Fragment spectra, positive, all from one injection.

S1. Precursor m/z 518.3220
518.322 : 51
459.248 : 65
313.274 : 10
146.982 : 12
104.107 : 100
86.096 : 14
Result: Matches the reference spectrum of LPC 16:0: C24H50NO7P, ion [M+Na]+. Class: lysophosphatidylcholine. Eluted at 4.6 min.
Fragment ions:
518.322 = C24H50NNaO7P+ (precursor)
459.248 = C21H41NaO7P+ loss of C3H9N
313.274 = C19H37O3+
146.982 = C2H5NaO4P+
104.107 = C5H14NO+
86.096 = C5H12N+

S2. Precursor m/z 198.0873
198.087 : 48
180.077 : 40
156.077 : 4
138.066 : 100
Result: Ion C8H12N3O3+, likely [M+H]+ of C8H11N3O3; structure open. Confidence 0.98. Eluted at 4.6 min.
Ranked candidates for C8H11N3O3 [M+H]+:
3-(2-acetamido-1H-imidazol-5-yl)propanoic acid, CC(=O)Nc1ncc(CCC(=O)O)[nH]1 49%
none of these 51%
Fragment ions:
198.087 = C8H12N3O3+ (precursor)
180.077 = C8H10N3O2+ loss of H2O
138.066 = C6H8N3O+ loss of C2H4O2

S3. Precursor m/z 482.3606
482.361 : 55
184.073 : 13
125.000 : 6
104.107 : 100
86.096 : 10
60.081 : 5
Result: Lipid LPC O-16:0 (C24H52NO6P, [M+H]+), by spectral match. The spectrum gives chain length, not branching or attachment site. (ether lysophosphatidylcholine). Eluted at 4.7 min.
Fragment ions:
482.361 = C24H53NO6P+ (precursor)
184.073 = C5H15NO4P+
125.000 = C2H6O4P+
104.107 = C5H14NO+
86.096 = C5H12N+
60.081 = C3H10N+

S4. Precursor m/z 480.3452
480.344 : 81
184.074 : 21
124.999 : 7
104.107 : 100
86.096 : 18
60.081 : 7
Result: Ion formula C24H51NO6P+; adduct and structure open. Class: Glycerophospholipids. Confidence 1.00. Eluted at 4.7 min.
Fragment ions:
480.344 = C24H51NO6P+ (precursor)
184.074 = C5H15NO4P+
124.999 = C2H6O4P+
104.107 = C5H14NO+
86.096 = C5H12N+
60.081 = C3H10N+

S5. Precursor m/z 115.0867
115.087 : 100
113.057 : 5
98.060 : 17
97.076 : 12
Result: Ion C5H11N2O+, likely [M+H]+ of C5H10N2O; structure open. Confidence 0.93. Eluted at 4.8 min.
Fragment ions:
115.087 = C5H11N2O+ (precursor)
98.060 = C5H8NO+ loss of NH3
97.076 = C5H9N2+ loss of H2O

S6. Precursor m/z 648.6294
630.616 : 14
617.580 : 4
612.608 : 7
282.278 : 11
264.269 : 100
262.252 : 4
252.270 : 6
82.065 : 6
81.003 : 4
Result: Lipid: Cer 18:1;O2/24:1 (C42H81NO3, [M+H]+). Double-bond positions are not determined. Eluted at 4.9 min.
Fragment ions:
612.608 = C42H78NO+ loss of 2 H2O
282.278 = C18H36NO+
264.269 = C18H34N+
252.270 = C17H34N+
82.065 = C5H8N+

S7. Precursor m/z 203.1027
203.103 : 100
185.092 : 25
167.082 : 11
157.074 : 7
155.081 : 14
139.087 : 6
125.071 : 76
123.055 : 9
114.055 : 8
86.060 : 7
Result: Ion formula C8H15N2O4+; adduct and structure open. Confidence 0.99. Eluted at 5.3 min.
Fragment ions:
203.103 = C8H15N2O4+ (precursor)
185.092 = C8H13N2O3+ loss of H2O
167.082 = C8H11N2O2+ loss of 2 H2O
155.081 = C7H11N2O2+ loss of CH4O2
139.087 = C7H11N2O+ loss of CH2O2 + H2O
125.071 = C6H9N2O+ loss of C2H6O3
123.055 = C6H7N2O+ loss of C2H8O3
114.055 = C5H8NO2+ loss of C3H7NO2
86.060 = C4H8NO+

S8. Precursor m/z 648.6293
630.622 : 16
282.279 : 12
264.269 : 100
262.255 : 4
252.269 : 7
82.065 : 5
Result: Cer 18:1;O2/24:1, C42H81NO3, [M+H]+; ceramide by its class-specific fragments. Eluted at 5.4 min.
Fragment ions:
282.279 = C18H36NO+
264.269 = C18H34N+
252.269 = C17H34N+
82.065 = C5H8N+

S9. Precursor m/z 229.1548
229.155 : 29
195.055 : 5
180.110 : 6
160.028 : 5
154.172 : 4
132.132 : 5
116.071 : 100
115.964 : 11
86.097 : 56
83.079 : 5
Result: Ion C11H21N2O3+, likely [M+H]+ of C11H20N2O3; structure open. Class: Carboxylic acids and derivatives. Confidence 0.93. Eluted at 5.4 min.
Ranked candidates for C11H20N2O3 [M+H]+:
H-Ile-Pro-OH, CCC(C)C(N)C(=O)N1CCCC1C(=O)O 22%
Leucylproline, CC(C)CC(N)C(=O)N1CCCC1C(=O)O 13%
none of these 65%
Fragment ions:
229.155 = C11H21N2O3+ (precursor)
116.071 = C5H10NO2+
86.097 = C5H12N+

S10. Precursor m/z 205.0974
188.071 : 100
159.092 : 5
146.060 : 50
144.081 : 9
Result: Tryptophan, C11H12N2O2, [M+H]+, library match (level 2). SMILES NC(Cc1c[nH]c2ccccc12)C(=O)O Could also be O=C(O)CNCc1c[nH]c2ccccc12. (Indoles and derivatives). Eluted at 5.5 min.
Fragment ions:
188.071 = C11H10NO2+ loss of NH3
159.092 = C10H11N2+ loss of CH2O2
146.060 = C9H8NO+ loss of C2H5NO
144.081 = C10H10N+ loss of CH3NO2

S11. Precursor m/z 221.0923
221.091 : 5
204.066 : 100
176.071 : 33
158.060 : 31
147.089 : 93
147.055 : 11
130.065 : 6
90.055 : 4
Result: Ion C11H13N2O3+, likely [M+H]+ of C11H12N2O3; structure open. Confidence 0.95. Eluted at 5.5 min.
Ranked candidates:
5-hydroxy-l-tryptophan, NC(Cc1c[nH]c2ccc(O)cc12)C(=O)O as [M+H]+ 10%
Indole-3-pyrubate, O=C(O)C(=O)Cc1c[nH]c2ccccc12 as [M+NH4]+ 8%
Oxindolylalanine, NC(CC1C(=O)Nc2ccccc21)C(=O)O as [M+H]+ 5%
none of these 77%
Fragment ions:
221.091 = C11H13N2O3+ (precursor)
204.066 = C11H10NO3+ loss of NH3
176.071 = C10H10NO2+ loss of CH3NO
158.060 = C10H8NO+ loss of CH5NO2
147.055 = C8H7N2O+ loss of C3H6O2
130.065 = C9H8N+ loss of C2H5NO3

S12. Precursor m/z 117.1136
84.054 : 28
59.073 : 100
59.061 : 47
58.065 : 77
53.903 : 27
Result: Ion C4H13N4+, likely [M+H]+ of C4H12N4; structure open. Confidence 0.93. Eluted at 5.7 min.
Fragment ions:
59.061 = C2H7N2+ loss of C2H6N2
58.065 = C3H8N+ loss of CH5N3

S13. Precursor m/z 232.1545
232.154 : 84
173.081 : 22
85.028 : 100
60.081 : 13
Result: [M]+ of CAR 4:0, C11H22NO4; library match, given at the level the spectrum supports. Belongs to acylcarnitine. Eluted at 6.2 min.
Fragment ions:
232.154 = C11H22NO4+ (precursor)
173.081 = C8H13O4+ loss of C3H9N
85.028 = C4H5O2+
60.081 = C3H10N+

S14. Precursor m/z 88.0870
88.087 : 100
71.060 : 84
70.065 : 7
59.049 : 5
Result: Ion C3H10N3+, likely [M+H]+ of C3H9N3; structure open. Confidence 0.98. Eluted at 6.3 min.
Fragment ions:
88.087 = C3H10N3+ (precursor)
71.060 = C3H7N2+ loss of NH3

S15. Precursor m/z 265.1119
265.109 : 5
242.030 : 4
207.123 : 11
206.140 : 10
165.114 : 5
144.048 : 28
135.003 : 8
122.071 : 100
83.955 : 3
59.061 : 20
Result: Ion formula C12H17N4OS+; adduct and structure open. Class: Diazines. Confidence 1.00. Eluted at 6.4 min.
Fragment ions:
265.109 = C12H17N4OS+ (precursor)
165.114 = C8H13N4+ loss of C4H4OS
144.048 = C6H10NOS+
122.071 = C6H8N3+
59.061 = C2H7N2+

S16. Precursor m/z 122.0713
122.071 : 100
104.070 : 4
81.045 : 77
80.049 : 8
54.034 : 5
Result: Ion formula C6H8N3+; adduct and structure open. Confidence 1.00. Eluted at 6.7 min.
Fragment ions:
122.071 = C6H8N3+ (precursor)
81.045 = C4H5N2+ loss of C2H3N
80.049 = C5H6N+ loss of CH2N2
54.034 = C3H4N+ loss of C3H4N2

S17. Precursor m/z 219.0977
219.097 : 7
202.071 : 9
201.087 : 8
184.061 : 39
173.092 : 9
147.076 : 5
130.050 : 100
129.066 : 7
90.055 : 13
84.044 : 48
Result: Ion C8H15N2O5+, likely [M+H]+ of C8H14N2O5; structure open. Class: Carboxylic acids and derivatives. Confidence 0.98. Eluted at 6.8 min.
Ranked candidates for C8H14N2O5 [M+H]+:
N-lactoylglutamine, CC(O)C(=O)NC(CCC(N)=O)C(=O)O 49%
none of these 51%
Fragment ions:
219.097 = C8H15N2O5+ (precursor)
202.071 = C8H12NO5+ loss of NH3
201.087 = C8H13N2O4+ loss of H2O
184.061 = C8H10NO4+ loss of H2O + NH3
173.092 = C7H13N2O3+ loss of CH2O2
147.076 = C5H11N2O3+ loss of C3H4O2
130.050 = C5H8NO3+ loss of C3H7NO2
129.066 = C5H9N2O2+ loss of C3H6O3
90.055 = C3H8NO2+
84.044 = C4H6NO+

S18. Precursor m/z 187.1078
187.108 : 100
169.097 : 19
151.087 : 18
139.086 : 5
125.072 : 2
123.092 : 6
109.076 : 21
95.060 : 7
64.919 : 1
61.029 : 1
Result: Ion C8H15N2O3+, likely [M+H]+ of C8H14N2O3; structure open. Class: Azoles. Confidence 0.92. Eluted at 6.9 min.
Fragment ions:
187.108 = C8H15N2O3+ (precursor)
169.097 = C8H13N2O2+ loss of H2O
151.087 = C8H11N2O+ loss of 2 H2O
139.086 = C7H11N2O+ loss of CH4O2
125.072 = C6H9N2O+ loss of C2H6O2
123.092 = C7H11N2+ loss of CH2O2 + H2O
109.076 = C6H9N2+ loss of C2H6O3
95.060 = C5H7N2+ loss of C3H8O3
61.029 = C2H5O2+

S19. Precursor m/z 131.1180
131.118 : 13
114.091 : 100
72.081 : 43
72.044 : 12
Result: [M+H]+ of C6H14N2O: N-acetylputrescine, CC(=O)NCCCCN. Class: Carboximidic acids and derivatives. Confidence 1.00. Eluted at 6.9 min.
Ranked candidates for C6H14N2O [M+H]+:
N-acetylputrescine, CC(=O)NCCCCN 100%
none of these 0%
Fragment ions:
131.118 = C6H15N2O+ (precursor)
114.091 = C6H12NO+ loss of NH3
72.081 = C4H10N+ (*CCCCN)
72.044 = C3H6NO+ loss of C3H9N

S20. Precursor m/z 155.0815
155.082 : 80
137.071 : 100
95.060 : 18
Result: Ion C7H11N2O2+, likely [M+H]+ of C7H10N2O2; structure open. Confidence 1.00. Eluted at 7.2 min.
Fragment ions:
155.082 = C7H11N2O2+ (precursor)
137.071 = C7H9N2O+ loss of H2O
95.060 = C5H7N2+ loss of C2H4O2

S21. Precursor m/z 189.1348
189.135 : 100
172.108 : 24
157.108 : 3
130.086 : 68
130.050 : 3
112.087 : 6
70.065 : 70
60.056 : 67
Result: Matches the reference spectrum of Arginine methyl ester. Formula C7H16N4O2, ion [M+H]+, structure COC(=O)C(N)CCCN=C(N)N. Eluted at 7.4 min.
Fragment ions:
189.135 = C7H17N4O2+ (precursor)
172.108 = C7H14N3O2+ loss of NH3
157.108 = C6H13N4O+ loss of CH4O
130.086 = C6H12NO2+ (*CCCC(N)C(=O)OC)
112.087 = C5H10N3+ loss of C2H7NO2
70.065 = C4H8N+

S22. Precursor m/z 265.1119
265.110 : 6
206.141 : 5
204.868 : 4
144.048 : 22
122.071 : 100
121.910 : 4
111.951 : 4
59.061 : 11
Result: Ion formula C12H17N4OS+; adduct and structure open. Class: Diazines. Confidence 1.00. Eluted at 7.5 min.
Fragment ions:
265.110 = C12H17N4OS+ (precursor)
144.048 = C6H10NOS+
122.071 = C6H8N3+
59.061 = C2H7N2+

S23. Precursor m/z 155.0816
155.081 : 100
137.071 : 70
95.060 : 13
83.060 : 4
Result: Ion C7H11N2O2+, likely [M+H]+ of C7H10N2O2; structure open. Confidence 0.94. Eluted at 7.7 min.
Ranked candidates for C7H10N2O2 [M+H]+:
1-[5-(1-hydroxyethyl)-1H-imidazol-2-yl]ethanone, CC(=O)c1ncc(C(C)O)[nH]1 11%
none of these 89%
Fragment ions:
155.081 = C7H11N2O2+ (precursor)
137.071 = C7H9N2O+ loss of H2O
95.060 = C5H7N2+ loss of C2H4O2
83.060 = C4H7N2+ loss of C3H4O2

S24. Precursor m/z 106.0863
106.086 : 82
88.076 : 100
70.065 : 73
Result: [M+H]+ of C4H11NO2: Diethanolamine, OCCNCCO. Class: Organonitrogen compounds. Confidence 0.95. Eluted at 7.8 min.
Ranked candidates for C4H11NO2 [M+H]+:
Diethanolamine, OCCNCCO 95%
none of these 5%
Fragment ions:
106.086 = C4H12NO2+ (precursor)
88.076 = C4H10NO+ loss of H2O
70.065 = C4H8N+ loss of 2 H2O

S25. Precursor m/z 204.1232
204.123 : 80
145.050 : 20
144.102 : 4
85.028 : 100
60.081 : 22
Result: Ion formula C9H18NO4+; adduct and structure open. Class: Carboxylic acids and derivatives. Confidence 1.00. Eluted at 8.0 min.
Fragment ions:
204.123 = C9H18NO4+ (precursor)
145.050 = C6H9O4+ loss of C3H9N
85.028 = C4H5O2+
60.081 = C3H10N+

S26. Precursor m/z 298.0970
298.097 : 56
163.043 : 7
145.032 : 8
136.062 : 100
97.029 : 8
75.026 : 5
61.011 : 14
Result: C11H15N5O3S, seen as [M+H]+. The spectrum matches 5'-methylthioadenosine, CSCC1OC(n2cnc3c(N)ncnc32)C(O)C1O (MSI level 2). (Nucleosides, nucleotides, and analogues / 5-deoxyribonucleosides). Eluted at 8.1 min.
Fragment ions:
298.097 = C11H16N5O3S+ (precursor)
163.043 = C6H11O3S+ (*C1OC(CSC)C(O)C1O)
145.032 = C6H9O2S+
136.062 = C5H6N5+ protonated adenine
97.029 = C5H5O2+
75.026 = C3H7S+
61.011 = C2H5S+

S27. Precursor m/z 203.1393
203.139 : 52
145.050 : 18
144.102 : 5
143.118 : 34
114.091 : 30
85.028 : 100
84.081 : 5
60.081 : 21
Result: Ion formula C9H19N2O3+; adduct and structure open. Confidence 1.00. Eluted at 8.2 min.
Fragment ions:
203.139 = C9H19N2O3+ (precursor)
144.102 = C7H14NO2+ loss of C2H5NO
143.118 = C7H15N2O+ loss of C2H4O2
114.091 = C6H12NO+ loss of C3H7NO2
85.028 = C4H5O2+
84.081 = C5H10N+
60.081 = C3H10N+

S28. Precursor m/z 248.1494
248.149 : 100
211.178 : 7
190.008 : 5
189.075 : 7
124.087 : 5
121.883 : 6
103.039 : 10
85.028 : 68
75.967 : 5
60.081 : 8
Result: [M+H]+ of CAR 4:0;O, C11H21NO5 (rule-based lipid annotation). Only the carbons, unsaturation and extra oxygens of the chain are known. Eluted at 8.2 min.
Fragment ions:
248.149 = C11H22NO5+ (precursor)
103.039 = C4H7O3+
85.028 = C4H5O2+
60.081 = C3H10N+

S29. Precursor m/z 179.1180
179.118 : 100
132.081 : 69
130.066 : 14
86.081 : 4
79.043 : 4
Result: Ion formula C10H15N2O+; adduct and structure open. Confidence 1.00. Eluted at 8.4 min.
Fragment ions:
179.118 = C10H15N2O+ (precursor)
132.081 = C9H10N+ loss of CH5NO
130.066 = C9H8N+ loss of CH7NO

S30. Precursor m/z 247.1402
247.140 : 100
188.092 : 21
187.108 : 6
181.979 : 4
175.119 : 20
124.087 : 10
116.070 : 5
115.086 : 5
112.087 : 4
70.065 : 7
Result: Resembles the [M+H]+ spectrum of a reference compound (CCC(=O)NC(CCCN=C(N)N)C(=O)O, m/z 231.1452); the precursor differs by +O. That gives C9H18N4O4 ([M+H]+). Treat the relationship as a lead only. Eluted at 8.5 min.
Fragment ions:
247.140 = C9H19N4O4+ (precursor)
188.092 = C8H14NO4+ loss of CH5N3
187.108 = C8H15N2O3+ loss of CH4N2O
175.119 = C6H15N4O2+ loss of C3H4O2
116.070 = C5H10NO2+
115.086 = C5H11N2O+
112.087 = C5H10N3+
70.065 = C4H8N+

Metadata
Instrument: Q Exactive HF
Preparation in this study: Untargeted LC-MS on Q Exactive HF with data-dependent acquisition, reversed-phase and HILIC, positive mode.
Run type: pooled QC
Method: HILIC, positive mode, DDA
Data set: Metabolomics Workbench ST001429 - GNPS MYC regulates ribosome biogenesis and mitochondrial gene expression programs through its interaction with Host Cell Factor-1
